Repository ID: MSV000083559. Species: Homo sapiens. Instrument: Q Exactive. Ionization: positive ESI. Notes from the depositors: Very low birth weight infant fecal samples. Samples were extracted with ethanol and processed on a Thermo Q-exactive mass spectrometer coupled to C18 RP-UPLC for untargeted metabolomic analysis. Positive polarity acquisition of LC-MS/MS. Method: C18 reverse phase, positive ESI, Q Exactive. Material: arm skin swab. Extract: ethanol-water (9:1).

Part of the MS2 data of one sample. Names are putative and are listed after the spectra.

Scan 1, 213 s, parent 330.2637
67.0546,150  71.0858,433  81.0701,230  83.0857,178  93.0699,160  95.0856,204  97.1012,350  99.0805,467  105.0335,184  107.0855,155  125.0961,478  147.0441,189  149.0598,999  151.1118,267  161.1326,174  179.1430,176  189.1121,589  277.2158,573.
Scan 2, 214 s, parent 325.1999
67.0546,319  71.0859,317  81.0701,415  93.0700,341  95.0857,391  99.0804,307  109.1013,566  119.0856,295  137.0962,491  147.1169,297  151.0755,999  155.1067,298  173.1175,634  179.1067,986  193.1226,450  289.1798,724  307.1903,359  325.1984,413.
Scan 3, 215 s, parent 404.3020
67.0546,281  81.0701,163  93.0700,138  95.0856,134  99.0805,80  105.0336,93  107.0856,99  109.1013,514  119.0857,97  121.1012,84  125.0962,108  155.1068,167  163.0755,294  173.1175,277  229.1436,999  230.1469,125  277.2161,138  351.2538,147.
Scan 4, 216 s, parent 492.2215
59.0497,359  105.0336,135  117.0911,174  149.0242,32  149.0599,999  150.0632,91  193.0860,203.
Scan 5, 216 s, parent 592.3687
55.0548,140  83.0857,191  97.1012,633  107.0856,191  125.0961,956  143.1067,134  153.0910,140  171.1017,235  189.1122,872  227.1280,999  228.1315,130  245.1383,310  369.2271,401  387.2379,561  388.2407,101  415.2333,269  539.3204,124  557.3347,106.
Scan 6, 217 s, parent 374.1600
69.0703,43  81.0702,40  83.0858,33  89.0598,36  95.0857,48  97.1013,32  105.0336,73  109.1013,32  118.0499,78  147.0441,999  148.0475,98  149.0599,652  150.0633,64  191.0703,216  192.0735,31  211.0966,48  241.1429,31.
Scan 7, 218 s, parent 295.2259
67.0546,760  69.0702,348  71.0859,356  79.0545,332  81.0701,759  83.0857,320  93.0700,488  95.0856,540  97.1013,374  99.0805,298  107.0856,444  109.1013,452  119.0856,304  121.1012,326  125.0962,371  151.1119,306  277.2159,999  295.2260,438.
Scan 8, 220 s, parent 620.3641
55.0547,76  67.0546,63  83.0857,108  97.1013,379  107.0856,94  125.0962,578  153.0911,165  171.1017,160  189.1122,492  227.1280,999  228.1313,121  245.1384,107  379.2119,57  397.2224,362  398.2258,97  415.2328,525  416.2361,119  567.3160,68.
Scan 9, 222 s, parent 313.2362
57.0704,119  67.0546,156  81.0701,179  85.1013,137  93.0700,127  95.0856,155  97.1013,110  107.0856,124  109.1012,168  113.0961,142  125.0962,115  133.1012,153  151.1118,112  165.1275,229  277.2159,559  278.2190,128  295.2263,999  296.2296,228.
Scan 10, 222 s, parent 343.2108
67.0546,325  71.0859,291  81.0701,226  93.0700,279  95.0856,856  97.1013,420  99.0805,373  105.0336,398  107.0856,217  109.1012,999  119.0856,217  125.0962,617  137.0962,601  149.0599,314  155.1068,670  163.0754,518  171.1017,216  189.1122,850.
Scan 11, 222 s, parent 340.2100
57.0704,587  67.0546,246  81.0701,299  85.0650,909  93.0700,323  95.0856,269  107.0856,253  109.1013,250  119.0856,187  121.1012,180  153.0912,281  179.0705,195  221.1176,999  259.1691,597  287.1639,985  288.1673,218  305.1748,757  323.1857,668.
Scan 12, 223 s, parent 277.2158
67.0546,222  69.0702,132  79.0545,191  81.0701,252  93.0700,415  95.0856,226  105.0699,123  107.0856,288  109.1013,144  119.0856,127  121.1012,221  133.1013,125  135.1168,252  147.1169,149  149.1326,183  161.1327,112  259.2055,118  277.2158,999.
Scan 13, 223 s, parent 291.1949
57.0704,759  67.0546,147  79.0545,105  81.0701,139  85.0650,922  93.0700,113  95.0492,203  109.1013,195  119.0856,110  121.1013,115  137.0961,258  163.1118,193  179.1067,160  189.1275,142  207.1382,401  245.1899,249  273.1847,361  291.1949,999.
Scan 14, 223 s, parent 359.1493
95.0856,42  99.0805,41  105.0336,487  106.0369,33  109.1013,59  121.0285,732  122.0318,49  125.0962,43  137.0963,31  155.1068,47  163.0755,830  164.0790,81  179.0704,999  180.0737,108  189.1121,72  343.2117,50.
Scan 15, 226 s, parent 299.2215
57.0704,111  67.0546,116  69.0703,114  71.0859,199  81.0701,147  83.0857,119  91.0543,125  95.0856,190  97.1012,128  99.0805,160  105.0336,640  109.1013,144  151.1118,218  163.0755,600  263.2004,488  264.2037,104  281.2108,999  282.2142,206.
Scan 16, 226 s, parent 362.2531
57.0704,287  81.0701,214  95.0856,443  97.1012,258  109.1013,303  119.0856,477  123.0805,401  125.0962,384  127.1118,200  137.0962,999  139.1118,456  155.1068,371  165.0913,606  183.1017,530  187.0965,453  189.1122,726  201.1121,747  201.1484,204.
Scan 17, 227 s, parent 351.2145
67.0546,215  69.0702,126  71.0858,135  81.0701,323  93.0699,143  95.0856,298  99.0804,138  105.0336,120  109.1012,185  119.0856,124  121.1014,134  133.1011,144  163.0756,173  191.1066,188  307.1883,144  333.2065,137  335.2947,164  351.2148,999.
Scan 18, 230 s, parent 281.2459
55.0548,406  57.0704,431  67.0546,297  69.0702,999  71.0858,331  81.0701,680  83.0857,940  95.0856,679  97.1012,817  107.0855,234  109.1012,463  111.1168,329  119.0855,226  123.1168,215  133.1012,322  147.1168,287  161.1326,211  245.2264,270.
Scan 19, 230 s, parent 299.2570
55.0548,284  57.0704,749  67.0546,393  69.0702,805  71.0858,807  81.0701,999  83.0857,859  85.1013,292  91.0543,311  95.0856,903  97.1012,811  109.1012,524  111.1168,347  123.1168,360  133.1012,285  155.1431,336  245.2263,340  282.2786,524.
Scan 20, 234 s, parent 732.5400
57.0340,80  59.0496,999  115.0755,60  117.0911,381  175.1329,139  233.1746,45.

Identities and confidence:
1 (330.2637): C18H36NO4+; most likely C18H32O4 as [M+NH4]+. No structure assigned.
2 (325.1999): The ion is C18H29O5+. Estimated probability 0.93.
3 (404.3020): C21H42NO6+; most likely C21H38O6 as [M+NH4]+. No structure assigned. Estimated probability 0.97.
4 (492.2215): C25H34NO9+; most likely C25H30O9 as [M+NH4]+. No structure assigned.
5 (592.3687): Fragment formulas: 227.1280 C12H19O4+, 189.1122 C9H17O4+, 125.0961 C8H13O+, 97.1012 C7H13+. C29H54NO11+; most likely C29H50O11 as [M+NH4]+. No structure assigned. Estimated probability 0.99.
6 (374.1600): Fragments: 191.0703 C11H11O3+, 149.0599 C9H9O2+, 147.0441 C9H7O2+, 105.0336 C7H5O+. C20H24NO6+; most likely C20H20O6 as [M+NH4]+. No structure assigned. Estimated probability 0.98.
7 (295.2259): The ion is C18H31O3+. Co-elutes with 9, which gives this ion as a fragment: possibly formed in the source.
8 (620.3641): Fragments: 227.1280 C12H19O4+, 125.0962 C8H13O+. Best ion formula, uncertain: C30H54NO12+.
9 (313.2362): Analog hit: FA 18:2;O3 | [M+H-H2O]+ | delta +2.0157 | +H2. That gives C18H33O4+. The formula is firmer than the structure.
10 (343.2108): Peaks explained: 189.1122 C9H17O4+, 155.1068 C9H15O2+, 137.0962 C9H13O+, 125.0962 C8H13O+, 109.1012 C8H13+, 95.0856 C7H11+. The ion is C18H31O6+. Estimated probability 0.96.
11 (340.2100): C18H30NO5+; most likely C18H26O5 as [M+NH4]+. No structure assigned.
12 (277.2158): Fragment formulas: 107.0856 C8H11+, 93.0700 C7H9+. The ion is C18H29O2+. Estimated probability 1.00. Co-elutes with 9, which gives this ion as a fragment: possibly formed in the source.
13 (291.1949): Fragment formulas: 273.1847 C18H25O2+, 245.1899 C17H25O+, 207.1382 C13H19O2+, 137.0961 C9H13O+, 85.0650 C5H9O+, 57.0704 C4H9+. The ion is C18H27O3+. Estimated probability 0.99.
14 (359.1493): C20H23O6+; most likely C20H22O6 as [M+H]+. No structure assigned. Likely class: Benzene and substituted derivatives. Estimated probability 0.99.
15 (299.2215): Assigned ions: 281.2108 C17H29O3+, 105.0336 C7H5O+. C17H31O4+; most likely C17H30O4 as [M+H]+. No structure assigned. Estimated probability 0.86.
16 (362.2531): C18H36NO6+; most likely C18H32O6 as [M+NH4]+. No structure assigned. Likely class: Fatty Acyls. Estimated probability 0.99.
17 (351.2145): Fragments: 95.0856 C7H11+, 81.0701 C6H9+. Best ion formula, uncertain: C20H31O5+. Estimated probability 0.68.
18 (281.2459): The ion is C18H33O2+.
19 (299.2570): The ion is C18H35O3+. Likely class: Fatty Acyls.
20 (732.5400): PPG (12), CC(O)COC(C)COC(C)COC(C)COC(C)COC(C)COC(C)COC(C)COC(C)COC(C)COC(C)COC(C)CO; C36H74O13, [M+NH4]+. No standard was run. Likely class: Organooxygen compounds.
Structure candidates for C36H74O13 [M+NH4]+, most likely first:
PPG (12), CC(O)COC(C)COC(C)COC(C)COC(C)COC(C)COC(C)COC(C)COC(C)COC(C)COC(C)COC(C)CO, p=0.95
not listed, p=0.05
